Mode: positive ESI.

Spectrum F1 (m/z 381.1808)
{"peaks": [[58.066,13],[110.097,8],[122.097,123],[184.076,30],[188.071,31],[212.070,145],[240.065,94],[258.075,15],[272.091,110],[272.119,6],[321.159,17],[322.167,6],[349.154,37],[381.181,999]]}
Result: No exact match. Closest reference: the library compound, COC(=O)C12CC3CC(C(C)O)C1N(CCc1c2[nH]c2ccccc12)C3 ([M+H-H2O]+ 337.1911), shifted by +43.9898 (+CO2). 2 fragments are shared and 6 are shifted. Ion formula C22H25N2O4+. Probably a carboxyl group added; the site is not known. The link is tentative. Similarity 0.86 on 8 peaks. Observed at 1.9 min.
Peak formulas, by exact mass: 58.066: C3H8N+ | 122.097: C8H12N+ | 188.071: C11H10NO2+ | 212.070: C13H10NO2+ | 240.065: C14H10NO3+ | 272.091: C15H14NO4+ | 321.159: C20H21N2O2+ (loss of C2H4O2) | 349.154: C21H21N2O3+ (loss of CH4O) | 381.181: C22H25N2O4+ (precursor)

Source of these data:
Sample origin: Tabernaemontana bovina
MS platform: Q Exactive
Sample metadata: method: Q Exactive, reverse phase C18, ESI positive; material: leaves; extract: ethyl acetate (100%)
Study: sdiv ecometabolomics toydataset
